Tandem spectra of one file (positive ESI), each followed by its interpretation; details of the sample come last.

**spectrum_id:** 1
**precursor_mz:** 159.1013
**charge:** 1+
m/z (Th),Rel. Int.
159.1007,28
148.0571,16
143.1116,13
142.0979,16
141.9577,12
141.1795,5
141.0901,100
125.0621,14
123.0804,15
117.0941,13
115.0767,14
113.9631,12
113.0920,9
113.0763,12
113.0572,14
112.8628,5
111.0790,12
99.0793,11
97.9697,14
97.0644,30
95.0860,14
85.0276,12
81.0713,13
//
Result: The ion is C8H15O3+. Elutes at 88 s.
Peak formulas, by exact mass: 159.1007 C8H15O3+ (precursor); 141.0901 C8H13O2+ loss of H2O; 123.0804 C8H11O+ loss of 2 H2O; 97.0644 C6H9O+ loss of C2H6O2; 95.0860 C7H11+ loss of CH2O2 + H2O; 85.0276 C4H5O2+ loss of C4H10O

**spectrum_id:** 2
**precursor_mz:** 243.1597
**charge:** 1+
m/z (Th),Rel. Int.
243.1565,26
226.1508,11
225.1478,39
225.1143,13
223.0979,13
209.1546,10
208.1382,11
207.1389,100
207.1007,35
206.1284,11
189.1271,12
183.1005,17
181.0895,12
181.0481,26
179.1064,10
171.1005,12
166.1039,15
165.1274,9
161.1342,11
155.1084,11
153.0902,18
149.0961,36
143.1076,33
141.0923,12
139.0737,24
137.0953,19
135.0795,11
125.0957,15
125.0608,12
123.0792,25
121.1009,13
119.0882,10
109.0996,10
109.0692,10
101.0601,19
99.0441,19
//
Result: Likely formula C13H22O4 ([M+H]+, ion C13H23O4+). Elutes at 173 s.
Peak formulas, by exact mass: 243.1565 C13H23O4+ (precursor); 225.1478 C13H21O3+ loss of H2O; 207.1389 C13H19O2+ loss of 2 H2O; 189.1271 C13H17O+ loss of 3 H2O; 183.1005 C10H15O3+ loss of C3H8O; 179.1064 C11H15O2+ loss of C2H8O2; 171.1005 C9H15O3+ loss of C4H8O; 165.1274 C11H17O+ loss of C2H6O3; 153.0902 C9H13O2+ loss of C4H10O2; 149.0961 C10H13O+ loss of C3H10O3; 143.1076 C8H15O2+ loss of C5H8O2; 137.0953 C9H13O+ loss of C4H10O3; 125.0957 C8H13O+ loss of C5H10O3; 121.1009 C9H13+ loss of C4H10O4; 101.0601 C5H9O2+ loss of C8H14O2; 99.0441 C5H7O2+ loss of C8H16O2

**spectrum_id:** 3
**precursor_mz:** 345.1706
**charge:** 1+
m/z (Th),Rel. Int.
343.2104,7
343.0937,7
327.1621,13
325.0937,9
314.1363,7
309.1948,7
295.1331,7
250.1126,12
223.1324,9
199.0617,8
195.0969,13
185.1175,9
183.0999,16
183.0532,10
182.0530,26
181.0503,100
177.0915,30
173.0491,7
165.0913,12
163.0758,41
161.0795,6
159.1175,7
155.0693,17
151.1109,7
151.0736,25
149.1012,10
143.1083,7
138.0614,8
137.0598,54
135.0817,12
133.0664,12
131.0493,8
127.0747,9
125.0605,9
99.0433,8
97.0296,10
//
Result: The ion is C20H25O5+. Elutes at 195 s.
Candidates, with the chance of each: 30% Secoisolariciresinol, COc1cc(CC(CO)C(CO)Cc2ccc(O)c(OC)c2)ccc1O as [M+H-H2O]+; 3% 3,4-Divanillyltetrahydrofuran, COc1cc(CC2COCC2Cc2ccc(O)c(OC)c2)ccc1O as [M+H]+; 67% none of these
Peak formulas, by exact mass: 295.1331 C19H19O3+ loss of CH6O2; 223.1324 C13H19O3+ loss of C7H6O2; 185.1175 C10H17O3+ loss of C10H8O2; 181.0503 C9H9O4+ loss of C11H16O; 177.0915 C11H13O2+ loss of C9H12O3; 165.0913 C10H13O2+ loss of C10H12O3; 163.0758 C10H11O2+ loss of C10H14O3; 159.1175 C12H15+ loss of C8H10O5; 155.0693 C8H11O3+ loss of C12H14O2; 151.1109 C10H15O+ loss of C10H10O4; 137.0598 C8H9O2+; 131.0493 C9H7O+; 127.0747 C7H11O2+; 125.0605 C7H9O2+; 99.0433 C5H7O2+

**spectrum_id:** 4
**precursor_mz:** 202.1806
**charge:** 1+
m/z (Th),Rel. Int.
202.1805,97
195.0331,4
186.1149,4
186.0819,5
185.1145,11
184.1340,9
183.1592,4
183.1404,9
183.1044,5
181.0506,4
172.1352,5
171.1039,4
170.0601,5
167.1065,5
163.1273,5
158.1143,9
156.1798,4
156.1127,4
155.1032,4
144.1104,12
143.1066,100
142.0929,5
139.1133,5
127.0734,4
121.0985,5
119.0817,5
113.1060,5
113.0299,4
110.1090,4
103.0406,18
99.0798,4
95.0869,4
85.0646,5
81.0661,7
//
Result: The ion is C11H24NO2+. Elutes at 179 s.
Peak formulas, by exact mass: 202.1805 C11H24NO2+ (precursor); 143.1066 C8H15O2+ loss of C3H9N; 99.0798 C6H11O+ loss of C5H13NO; 85.0646 C5H9O+ loss of C6H15NO

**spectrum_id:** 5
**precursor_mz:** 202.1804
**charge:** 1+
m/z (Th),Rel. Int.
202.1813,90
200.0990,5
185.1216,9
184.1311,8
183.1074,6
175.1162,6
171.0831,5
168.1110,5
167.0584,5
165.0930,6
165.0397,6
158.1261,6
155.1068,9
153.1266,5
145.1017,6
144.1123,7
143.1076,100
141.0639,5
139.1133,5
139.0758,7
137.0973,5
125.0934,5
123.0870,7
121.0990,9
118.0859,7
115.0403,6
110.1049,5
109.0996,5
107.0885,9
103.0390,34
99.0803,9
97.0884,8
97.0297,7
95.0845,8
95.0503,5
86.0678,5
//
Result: The ion is C11H24NO2+. Elutes at 180 s.
Peak formulas, by exact mass: 202.1813 C11H24NO2+ (precursor); 153.1266 C10H17O+ loss of CH7NO; 143.1076 C8H15O2+ loss of C3H9N; 118.0859 C5H12NO2+ loss of C6H12; 99.0803 C6H11O+ loss of C5H13NO; 95.0845 C7H11+ loss of C4H13NO2

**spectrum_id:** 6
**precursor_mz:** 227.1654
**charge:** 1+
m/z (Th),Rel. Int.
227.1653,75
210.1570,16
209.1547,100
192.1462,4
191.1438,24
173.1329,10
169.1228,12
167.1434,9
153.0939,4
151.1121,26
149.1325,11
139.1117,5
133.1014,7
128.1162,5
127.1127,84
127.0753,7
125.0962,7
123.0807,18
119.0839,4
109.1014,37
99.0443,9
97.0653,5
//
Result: The ion is C13H23O3+. Elutes at 200 s.
Peak formulas, by exact mass: 227.1653 C13H23O3+ (precursor); 209.1547 C13H21O2+ loss of H2O; 191.1438 C13H19O+ loss of 2 H2O; 173.1329 C13H17+ loss of 3 H2O; 169.1228 C10H17O2+ loss of C3H6O; 167.1434 C11H19O+ loss of C2H4O2; 151.1121 C10H15O+ loss of C3H8O2; 149.1325 C11H17+ loss of C2H6O3; 139.1117 C9H15O+ loss of C4H8O2; 133.1014 C10H13+ loss of C3H10O3; 127.1127 C8H15O+ loss of C5H8O2; 127.0753 C7H11O2+ loss of C6H12O; 125.0962 C8H13O+ loss of C5H10O2; 123.0807 C8H11O+ loss of C5H12O2; 109.1014 C8H13+ loss of C5H10O3; 99.0443 C5H7O2+ loss of C8H16O; 97.0653 C6H9O+ loss of C7H14O2

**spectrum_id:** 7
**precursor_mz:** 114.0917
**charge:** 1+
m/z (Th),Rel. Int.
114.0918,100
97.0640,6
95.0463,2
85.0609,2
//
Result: The ion is C6H12NO+. Elutes at 51 s.
Peak formulas, by exact mass: 114.0918 C6H12NO+ (precursor); 97.0640 C6H9O+ loss of NH3

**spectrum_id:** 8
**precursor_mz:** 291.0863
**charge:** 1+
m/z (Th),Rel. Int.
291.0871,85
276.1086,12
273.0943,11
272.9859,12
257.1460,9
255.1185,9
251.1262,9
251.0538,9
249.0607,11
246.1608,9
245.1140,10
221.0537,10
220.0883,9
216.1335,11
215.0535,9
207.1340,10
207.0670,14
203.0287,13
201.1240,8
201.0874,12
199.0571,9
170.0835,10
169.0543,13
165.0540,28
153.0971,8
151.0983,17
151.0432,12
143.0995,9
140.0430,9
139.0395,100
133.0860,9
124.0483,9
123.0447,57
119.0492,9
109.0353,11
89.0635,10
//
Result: The ion is C15H15O6+. Elutes at 135 s.
Candidates for C15H14O6 [M+H]+, with the chance of each: 24% epicatechin, Oc1cc(O)c2c(c1)OC(c1ccc(O)c(O)c1)C(O)C2; 7% 2-(2,3-dihydroxyphenyl)-3,4-dihydro-2H-chromene-3,5,7-triol, Oc1cc(O)c2c(c1)OC(c1cccc(O)c1O)C(O)C2; 69% none of these
Peak formulas, by exact mass: 291.0871 C15H15O6+ (precursor); 251.0538 C12H11O6+ loss of C3H4; 165.0540 C9H9O3+ loss of C6H6O3; 139.0395 C7H7O3+ loss of C8H8O3; 123.0447 C7H7O2+ loss of C8H8O4; 119.0492 C8H7O+ loss of C7H8O5

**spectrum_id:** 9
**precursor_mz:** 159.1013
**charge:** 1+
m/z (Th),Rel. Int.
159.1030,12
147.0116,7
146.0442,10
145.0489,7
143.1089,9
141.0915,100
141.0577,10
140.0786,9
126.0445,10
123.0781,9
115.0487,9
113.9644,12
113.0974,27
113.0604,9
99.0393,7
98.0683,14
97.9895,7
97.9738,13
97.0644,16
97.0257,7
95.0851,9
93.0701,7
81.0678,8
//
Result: The ion is C8H15O3+. Elutes at 78 s.
Peak formulas, by exact mass: 159.1030 C8H15O3+ (precursor); 141.0915 C8H13O2+ loss of H2O; 113.0604 C6H9O2+ loss of C2H6O; 97.0644 C6H9O+ loss of C2H6O2; 95.0851 C7H11+ loss of CH2O2 + H2O; 93.0701 C7H9+ loss of CH6O3

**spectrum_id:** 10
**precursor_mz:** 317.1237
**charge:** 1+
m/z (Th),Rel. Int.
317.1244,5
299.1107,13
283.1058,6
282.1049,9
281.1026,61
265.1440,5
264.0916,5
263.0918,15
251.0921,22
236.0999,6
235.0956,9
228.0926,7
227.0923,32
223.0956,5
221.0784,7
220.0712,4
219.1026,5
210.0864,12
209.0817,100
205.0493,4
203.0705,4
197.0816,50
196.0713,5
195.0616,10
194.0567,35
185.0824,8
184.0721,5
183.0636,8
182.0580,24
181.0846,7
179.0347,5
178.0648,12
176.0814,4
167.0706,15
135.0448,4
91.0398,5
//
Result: Likely formula C14H20O8 ([M+H]+, ion C14H21O8+). Elutes at 165 s.
Peak formulas, by exact mass: 317.1244 C14H21O8+ (precursor); 299.1107 C14H19O7+ loss of H2O; 281.1026 C14H17O6+ loss of 2 H2O; 263.0918 C14H15O5+ loss of 3 H2O; 251.0921 C13H15O5+ loss of CH6O3; 235.0956 C13H15O4+ loss of CH6O4; 227.0923 C11H15O5+ loss of C3H6O3; 223.0956 C12H15O4+ loss of C2H6O4; 219.1026 C13H15O3+ loss of CH6O5; 209.0817 C11H13O4+ loss of C3H8O4; 205.0493 C11H9O4+ loss of C3H12O4; 203.0705 C12H11O3+ loss of C2H10O5; 197.0816 C10H13O4+ loss of C4H8O4; 194.0567 C10H10O4+•; 182.0580 C9H10O4+•; 167.0706 C9H11O3+ loss of C5H10O5; 135.0448 C8H7O2+ loss of C6H14O6; 91.0398 C3H7O3+

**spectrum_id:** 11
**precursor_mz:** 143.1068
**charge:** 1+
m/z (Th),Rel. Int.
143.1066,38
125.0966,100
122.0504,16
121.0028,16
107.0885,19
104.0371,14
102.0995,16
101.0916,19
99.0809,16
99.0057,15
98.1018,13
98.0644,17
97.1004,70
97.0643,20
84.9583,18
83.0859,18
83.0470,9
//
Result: The ion is C8H15O2+. Possibly formed in the source. Elutes at 192 s.
Peak formulas, by exact mass: 143.1066 C8H15O2+ (precursor); 125.0966 C8H13O+ loss of H2O; 99.0809 C6H11O+ loss of C2H4O; 97.1004 C7H13+ loss of CH2O2; 97.0643 C6H9O+ loss of C2H6O; 83.0859 C6H11+ loss of C2H4O2

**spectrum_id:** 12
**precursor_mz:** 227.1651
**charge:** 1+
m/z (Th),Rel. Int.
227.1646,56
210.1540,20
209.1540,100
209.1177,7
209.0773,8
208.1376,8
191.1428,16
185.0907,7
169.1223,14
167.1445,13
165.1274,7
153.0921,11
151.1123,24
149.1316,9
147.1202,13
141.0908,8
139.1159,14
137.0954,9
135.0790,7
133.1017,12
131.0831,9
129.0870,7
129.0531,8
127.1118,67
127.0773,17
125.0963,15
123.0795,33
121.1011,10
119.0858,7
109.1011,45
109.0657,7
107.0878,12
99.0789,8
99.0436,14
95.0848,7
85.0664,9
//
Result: The ion is C13H23O3+. Elutes at 180 s.
Peak formulas, by exact mass: 227.1646 C13H23O3+ (precursor); 209.1540 C13H21O2+ loss of H2O; 191.1428 C13H19O+ loss of 2 H2O; 169.1223 C10H17O2+ loss of C3H6O; 165.1274 C11H17O+ loss of C2H6O2; 151.1123 C10H15O+ loss of C3H8O2; 149.1316 C11H17+ loss of C2H6O3; 141.0908 C8H13O2+ loss of C5H10O; 137.0954 C9H13O+ loss of C4H10O2; 133.1017 C10H13+ loss of C3H10O3; 127.1118 C8H15O+ loss of C5H8O2; 125.0963 C8H13O+ loss of C5H10O2; 123.0795 C8H11O+ loss of C5H12O2; 121.1011 C9H13+ loss of C4H10O3; 119.0858 C9H11+ loss of C4H12O3; 109.1011 C8H13+ loss of C5H10O3; 109.0657 C7H9O+ loss of C6H14O2; 99.0436 C5H7O2+ loss of C8H16O; 95.0848 C7H11+ loss of C6H12O3

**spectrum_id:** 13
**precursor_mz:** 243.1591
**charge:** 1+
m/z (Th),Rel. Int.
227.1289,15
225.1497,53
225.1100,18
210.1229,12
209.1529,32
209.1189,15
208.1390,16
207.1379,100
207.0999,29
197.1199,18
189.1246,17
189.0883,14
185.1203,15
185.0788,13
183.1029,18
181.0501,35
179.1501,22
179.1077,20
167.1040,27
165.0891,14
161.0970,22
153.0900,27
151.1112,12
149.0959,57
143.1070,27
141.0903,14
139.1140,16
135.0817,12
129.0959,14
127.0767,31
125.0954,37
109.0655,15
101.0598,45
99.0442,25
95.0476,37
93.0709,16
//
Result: Likely formula C13H22O4 ([M+H]+, ion C13H23O4+). Elutes at 172 s.
Peak formulas, by exact mass: 227.1289 C12H19O4+ loss of CH4; 225.1497 C13H21O3+ loss of H2O; 207.1379 C13H19O2+ loss of 2 H2O; 179.1077 C11H15O2+ loss of C2H8O2; 161.0970 C11H13O+ loss of C2H10O3; 153.0900 C9H13O2+ loss of C4H10O2; 151.1112 C10H15O+ loss of C3H8O3; 149.0959 C10H13O+ loss of C3H10O3; 143.1070 C8H15O2+ loss of C5H8O2; 141.0903 C8H13O2+ loss of C5H10O2; 125.0954 C8H13O+ loss of C5H10O3; 109.0655 C7H9O+ loss of C6H14O3; 101.0598 C5H9O2+ loss of C8H14O2; 99.0442 C5H7O2+ loss of C8H16O2; 93.0709 C7H9+ loss of C6H14O4

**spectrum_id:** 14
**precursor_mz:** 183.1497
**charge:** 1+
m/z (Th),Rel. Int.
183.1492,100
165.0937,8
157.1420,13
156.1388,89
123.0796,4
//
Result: The ion is C10H19N2O+. Elutes at 197 s.
Peak formulas, by exact mass: 183.1492 C10H19N2O+ (precursor); 156.1388 C9H18NO+ loss of HCN; 123.0796 C8H11O+ loss of C2H8N2

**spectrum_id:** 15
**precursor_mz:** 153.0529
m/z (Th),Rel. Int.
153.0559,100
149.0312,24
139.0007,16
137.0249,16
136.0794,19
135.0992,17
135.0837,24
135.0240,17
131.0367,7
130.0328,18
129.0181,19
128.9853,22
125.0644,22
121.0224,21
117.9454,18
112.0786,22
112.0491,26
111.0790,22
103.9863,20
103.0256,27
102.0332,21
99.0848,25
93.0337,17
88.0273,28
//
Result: Unknown. Elutes at 54 s.

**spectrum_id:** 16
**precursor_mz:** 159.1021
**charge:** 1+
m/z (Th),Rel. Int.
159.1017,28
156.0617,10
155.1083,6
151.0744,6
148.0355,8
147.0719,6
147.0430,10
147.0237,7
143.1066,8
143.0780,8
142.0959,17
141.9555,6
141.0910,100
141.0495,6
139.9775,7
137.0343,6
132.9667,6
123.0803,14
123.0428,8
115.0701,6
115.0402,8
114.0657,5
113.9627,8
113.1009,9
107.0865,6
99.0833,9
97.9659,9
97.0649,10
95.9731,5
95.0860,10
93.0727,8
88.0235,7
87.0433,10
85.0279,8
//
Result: The ion is C8H15O3+. Elutes at 71 s.
Peak formulas, by exact mass: 159.1017 C8H15O3+ (precursor); 141.0910 C8H13O2+ loss of H2O; 123.0803 C8H11O+ loss of 2 H2O; 97.0649 C6H9O+ loss of C2H6O2; 95.0860 C7H11+ loss of CH2O2 + H2O; 87.0433 C4H7O2+ loss of C4H8O; 85.0279 C4H5O2+ loss of C4H10O

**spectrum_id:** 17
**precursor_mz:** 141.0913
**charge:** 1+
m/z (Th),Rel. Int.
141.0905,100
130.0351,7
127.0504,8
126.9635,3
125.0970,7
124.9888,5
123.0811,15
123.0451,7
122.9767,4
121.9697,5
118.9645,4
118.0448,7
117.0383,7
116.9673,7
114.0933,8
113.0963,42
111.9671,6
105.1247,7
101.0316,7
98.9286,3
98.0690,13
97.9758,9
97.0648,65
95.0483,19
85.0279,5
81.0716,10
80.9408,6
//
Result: The ion is C8H13O2+. Elutes at 111 s.
Peak formulas, by exact mass: 141.0905 C8H13O2+ (precursor); 123.0811 C8H11O+ loss of H2O; 113.0963 C7H13O+ loss of CO; 97.0648 C6H9O+ loss of C2H4O; 95.0483 C6H7O+ loss of C2H6O; 85.0279 C4H5O2+ loss of C4H8

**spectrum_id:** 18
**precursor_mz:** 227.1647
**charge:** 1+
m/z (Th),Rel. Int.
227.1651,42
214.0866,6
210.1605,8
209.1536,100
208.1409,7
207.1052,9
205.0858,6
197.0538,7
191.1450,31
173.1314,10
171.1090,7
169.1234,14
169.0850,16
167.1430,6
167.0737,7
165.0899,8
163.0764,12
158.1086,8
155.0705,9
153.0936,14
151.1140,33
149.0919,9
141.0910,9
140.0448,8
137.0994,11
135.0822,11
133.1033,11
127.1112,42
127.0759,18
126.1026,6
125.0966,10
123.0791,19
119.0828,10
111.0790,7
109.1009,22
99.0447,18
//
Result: Likely formula C13H22O3 ([M+H]+, ion C13H23O3+). Elutes at 176 s.
Peak formulas, by exact mass: 227.1651 C13H23O3+ (precursor); 209.1536 C13H21O2+ loss of H2O; 173.1314 C13H17+ loss of 3 H2O; 169.1234 C10H17O2+ loss of C3H6O; 169.0850 C9H13O3+ loss of C4H10; 167.1430 C11H19O+ loss of C2H4O2; 155.0705 C8H11O3+ loss of C5H12; 141.0910 C8H13O2+ loss of C5H10O; 127.1112 C8H15O+ loss of C5H8O2; 127.0759 C7H11O2+ loss of C6H12O; 125.0966 C8H13O+ loss of C5H10O2; 109.1009 C8H13+ loss of C5H10O3; 99.0447 C5H7O2+ loss of C8H16O

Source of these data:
Listed for the study as a whole: Homo sapiens, environmental samples
Mass spectrometer: maXis
Preparation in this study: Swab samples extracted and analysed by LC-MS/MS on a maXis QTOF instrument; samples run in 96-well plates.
This injection: material: house wall surface
Dataset: Amazon skin and environmental samples
Repository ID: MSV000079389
